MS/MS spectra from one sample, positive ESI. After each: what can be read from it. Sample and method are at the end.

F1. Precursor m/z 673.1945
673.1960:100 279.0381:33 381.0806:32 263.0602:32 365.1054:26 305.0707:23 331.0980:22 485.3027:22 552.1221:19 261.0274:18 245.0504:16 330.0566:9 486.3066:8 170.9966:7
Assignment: Unknown. Observed at 0.3 min.

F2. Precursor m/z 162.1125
162.1125:100[C7H16NO3+ precursor] 103.0390:27[C4H7O3+ (loss of C3H9N)] 60.0812:20[C3H10N+ (loss of C4H6O3)] 84.9598:8 145.0346:7 102.0914:6[C5H12NO+ (loss of C2H4O2)] 85.0285:6[C4H5O2+ (loss of C3H11NO)] 133.0345:3 102.0550:3[C4H8NO2+ (loss of C3H8O)] 74.0603:2[C3H8NO+ (loss of C4H8O2)] 134.0356:2 56.9653:2 117.0397:2 102.9703:2
Assignment: The ion is C7H16NO3+. Observed at 0.3 min.

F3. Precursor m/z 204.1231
85.0285:100[C4H5O2+ (loss of C5H13NO2)] 204.1232:37[C9H18NO4+ precursor] 100.0757:19[C5H10NO+ (loss of C4H8O3)] 60.0812:17[C3H10N+ (loss of C6H8O4)] 145.0497:15[C6H9O4+ (loss of C3H9N)] 138.0550:7[C7H8NO2+ (loss of C2H10O2)] 144.1020:6[C7H14NO2+ (loss of C2H4O2)] 86.0966:6[C5H12N+ (loss of C4H6O4)] 126.0550:5[C6H8NO2+ (loss of C3H10O2)] 116.0706:4[C5H10NO2+ (loss of C4H8O2)] 133.0345:4
Assignment: The ion is C9H18NO4+. Observed at 0.3 min.

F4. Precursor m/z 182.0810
136.0757:100[C8H10NO+ (loss of CH2O2)] 165.0547:39[C9H9O3+ (loss of NH3)] 123.0440:39[C7H7O2+ (loss of C2H5NO)] 119.0492:24[C8H7O+ (loss of CH5NO2)] 147.0440:20[C9H7O2+ (loss of H2O + NH3)] 91.0542:7[C7H7+ (loss of C2H5NO3)] 137.0792:4 182.0811:4[C9H12NO3+ precursor]
Assignment: Neutral formula C9H11NO3 ([M+H]+); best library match Tyrosine, SMILES NC(Cc1ccc(O)cc1)C(=O)O. Compound class: Organic acids and derivatives / Carboxylic acids and derivatives. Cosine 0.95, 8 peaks. Observed at 0.3 min.

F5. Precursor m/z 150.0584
104.0528:100[C4H10NS+ (loss of CH2O2)] 56.0500:91[C3H6N+ (loss of C2H6O2S)] 133.0318:70[C5H9O2S+ (loss of NH3)] 61.0111:34[C2H5S+ (loss of C3H7NO2)] 102.0550:29[C4H8NO2+ (loss of CH4S)] 87.0263:12[C4H7S+ (loss of CH5NO2)] 150.0578:11[C5H12NO2S+ precursor] 74.0603:8[C3H8NO+ (loss of C2H4OS)] 128.0192:6 89.0597:5 74.0239:5[C2H4NO2+ (loss of C3H8S)] 84.0444:3[C4H6NO+ (loss of CH6OS)] 85.0285:3[C4H5O2+ (loss of CH7NS)]
Assignment: Neutral formula C5H11NO2S ([M+H]+); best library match Methionine, SMILES CSCCC(N)C(=O)O. Stereochemistry is not determined. (Organic acids and derivatives > Carboxylic acids and derivatives). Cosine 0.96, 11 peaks. Observed at 0.4 min.

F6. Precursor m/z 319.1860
132.1019:100[C6H14NO2+ (loss of C8H13NO4)] 86.0965:94[C5H12N+] 146.0812:12[C6H12NO3+ (loss of C8H15NO3)] 188.0917:8[C8H14NO4+ (loss of C6H13NO2)] 174.9914:4
Assignment: C14H27N2O6+; most likely C14H26N2O6 as [M+H]+. No structure assigned. Likely class: Carboxylic acids and derivatives. Observed at 0.4 min.

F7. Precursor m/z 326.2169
195.1227:100[C8H19O5+ (loss of C6H13NO2)] 86.0965:73[C5H12N+] 132.1019:71[C6H14NO2+ (loss of C8H18O5)] 89.0597:70[C4H9O2+] 133.0859:36 177.1121:7[C8H17O4+ (loss of C6H15NO3)] 107.0703:7[C4H11O3+] 151.0965:6[C6H15O4+ (loss of C8H17NO3)] 194.1035:6 196.1260:4 110.0713:3
Assignment: The ion is C14H32NO7+. This ion alone may not settle the call. Observed at 0.4 min.

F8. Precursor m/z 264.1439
200.1281:100[C10H18NO3+ (loss of CH2O2 + H2O)] 228.1232:82[C11H18NO4+ (loss of 2 H2O)] 246.1336:82[C11H20NO5+ (loss of H2O)] 86.0965:32[C5H12N+ (loss of C6H10O6)] 218.1389:29[C10H20NO4+ (loss of CH2O2)] 186.0587:26 132.0767:24 182.1177:23[C10H16NO2+ (loss of CH6O4)] 201.1225:22 131.0578:15 74.0603:14[C3H8NO+ (loss of C8H14O5)] 228.0695:12 88.0394:11[C3H6NO2+ (loss of C8H16O4)] 56.0500:10[C3H6N+]
Assignment: C11H22NO6+; most likely C11H21NO6 as [M+H]+. No structure assigned. Likely class: Carboxylic acids and derivatives. Observed at 0.4 min.
Structure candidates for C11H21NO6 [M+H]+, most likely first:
CC(C)CC(NCC(=O)C(O)C(O)CO)C(=O)O: 0.19
CC(C)CC(NCC1(O)OCC(O)C1O)C(=O)O (in silico): 0.06
not listed: 0.75

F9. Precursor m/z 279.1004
150.0584:100[C5H12NO2S+ (loss of C5H7NO3)] 104.0528:82[C4H10NS+ (loss of C6H9NO5)] 133.0318:73[C5H9O2S+ (loss of C5H10N2O3)] 84.0445:45[C4H6NO+ (loss of C6H13NO4S)] 136.0757:22 116.0706:21 56.0499:21[C3H6N+] 130.0499:19[C5H8NO3+ (loss of C5H11NO2S)] 233.0697:18 214.1438:14 136.0619:13 260.1490:11 242.1385:11 279.1008:11[C10H19N2O5S+ precursor]
Assignment: C10H18N2O5S, [M+H]+: gamma-Glutamylmethionine or an isomer (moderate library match). CSCCC(N=C(O)CCC(N)C(=O)O)C(=O)O. Compound class: Carboxylic acids and derivatives. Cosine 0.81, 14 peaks. Observed at 0.5 min.

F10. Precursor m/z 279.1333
116.0706:100[C5H10NO2+ (loss of C9H9NO2)] 136.0757:92[C8H10NO+ (loss of C6H9NO3)] 150.0584:40 233.0696:32 104.0528:30 133.0318:29 70.0654:18[C4H8N+] 84.0445:18[C4H6NO+ (loss of C10H13NO3)] 251.0800:14 279.1334:13[C14H19N2O4+ precursor] 207.0540:12 163.0278:12 56.0499:9[C3H6N+] 130.0499:7[C5H8NO3+ (loss of C9H11NO)]
Assignment: tyrosyl-proline, NC(Cc1ccc(O)cc1)C(=O)N1CCCC1C(=O)O or a close isomer (C14H18N2O4, [M+H]+). Likely class: Carboxylic acids and derivatives. Observed at 0.5 min.
Structure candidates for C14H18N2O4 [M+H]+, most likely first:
tyrosyl-proline, NC(Cc1ccc(O)cc1)C(=O)N1CCCC1C(=O)O: 0.91
not listed: 0.09

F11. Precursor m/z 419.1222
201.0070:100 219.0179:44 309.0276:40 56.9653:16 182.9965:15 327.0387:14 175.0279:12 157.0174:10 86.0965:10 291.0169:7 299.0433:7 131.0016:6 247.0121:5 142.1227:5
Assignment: Unassigned. Observed at 0.6 min.

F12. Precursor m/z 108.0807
108.0807:100[C7H10N+ precursor] 91.0542:23[C7H7+ (loss of NH3)] 93.0573:19[C6H7N+•] 84.0809:2 56.9652:1 65.0389:1[C5H5+ (loss of C2H5N)] 92.0576:1
Assignment: The ion is C7H10N+. Observed at 0.6 min.

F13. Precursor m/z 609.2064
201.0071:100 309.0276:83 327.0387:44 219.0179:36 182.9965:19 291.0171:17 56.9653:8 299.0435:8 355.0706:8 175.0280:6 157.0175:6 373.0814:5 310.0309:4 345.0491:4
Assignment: Not annotated. Observed at 0.6 min.

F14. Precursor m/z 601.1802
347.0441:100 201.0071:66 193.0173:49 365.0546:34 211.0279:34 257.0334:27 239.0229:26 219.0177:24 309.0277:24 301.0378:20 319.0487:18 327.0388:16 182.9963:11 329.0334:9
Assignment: Not annotated. Observed at 0.7 min.

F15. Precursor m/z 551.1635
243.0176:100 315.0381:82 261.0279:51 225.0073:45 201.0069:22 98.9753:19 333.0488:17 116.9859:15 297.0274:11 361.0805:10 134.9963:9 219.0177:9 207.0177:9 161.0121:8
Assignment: No annotation. Observed at 0.7 min.

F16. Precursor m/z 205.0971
188.0704:100[C11H10NO2+ (loss of NH3)] 146.0599:82[C9H8NO+ (loss of C2H5NO)] 144.0807:13[C10H10N+ (loss of CH3NO2)] 118.0649:9[C8H8N+ (loss of C3H5NO2)] 159.0916:9[C10H11N2+ (loss of CH2O2)] 189.0737:6 132.0806:5[C9H10N+ (loss of C2H3NO2)] 170.0599:5[C11H8NO+ (loss of H2O + NH3)] 147.0633:3
Assignment: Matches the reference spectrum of Tryptophan. Formula C11H12N2O2, ion [M+H]+, structure NC(Cc1c[nH]c2ccccc12)C(=O)O. The isomer O=C(O)CNCc1c[nH]c2ccccc12 fits about as well. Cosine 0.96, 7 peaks. Observed at 0.7 min.

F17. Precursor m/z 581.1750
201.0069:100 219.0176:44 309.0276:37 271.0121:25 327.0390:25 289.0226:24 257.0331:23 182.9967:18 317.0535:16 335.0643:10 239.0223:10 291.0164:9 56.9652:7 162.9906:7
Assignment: No annotation. Observed at 0.7 min.

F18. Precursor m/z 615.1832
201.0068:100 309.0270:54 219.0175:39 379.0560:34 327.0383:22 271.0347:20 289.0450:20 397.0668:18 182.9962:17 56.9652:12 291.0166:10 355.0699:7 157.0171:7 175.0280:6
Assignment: No annotation. Observed at 0.8 min.

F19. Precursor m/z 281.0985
136.0618:100[C5H6N5+ (loss of C5H7NO4)] 162.0410:73[C6H4N5O+ (loss of C4H9NO3)] 136.0756:51 120.0807:42 166.0862:28 72.0810:25[C4H10N+] 200.0704:22 175.0865:18 246.0757:13 120.0662:11[C4H10NO3+ (loss of C6H3N5O)] 88.0393:11[C3H6NO2+ (loss of C7H7N5O2)] 221.0921:9 235.1078:8 87.0553:8[C3H7N2O+ (loss of C7H6N4O3)]
Assignment: C10H13N6O4+; most likely C10H12N6O4 as [M+H]+. No structure assigned. Observed at 0.8 min.
Structure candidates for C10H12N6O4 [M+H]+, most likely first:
3-hydroxy-2-(7H-purin-6-ylcarbamoylamino)butanoic acid, CC(O)C(NC(=O)Nc1ncnc2nc[nH]c12)C(=O)O: 0.47
not listed: 0.53

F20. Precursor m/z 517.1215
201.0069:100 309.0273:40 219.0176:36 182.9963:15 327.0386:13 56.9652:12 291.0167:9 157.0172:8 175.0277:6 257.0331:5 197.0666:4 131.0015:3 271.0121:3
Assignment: Unknown. Observed at 0.8 min.

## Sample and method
Species: Homo sapiens
Instrument: Q Exactive
Study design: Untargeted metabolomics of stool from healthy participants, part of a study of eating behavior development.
Clinical group: healthy
Method: C18 RP-UHPLC, Q Exactive, positive mode
Extract: ethanol-water (9:1)
Material: stool
Study: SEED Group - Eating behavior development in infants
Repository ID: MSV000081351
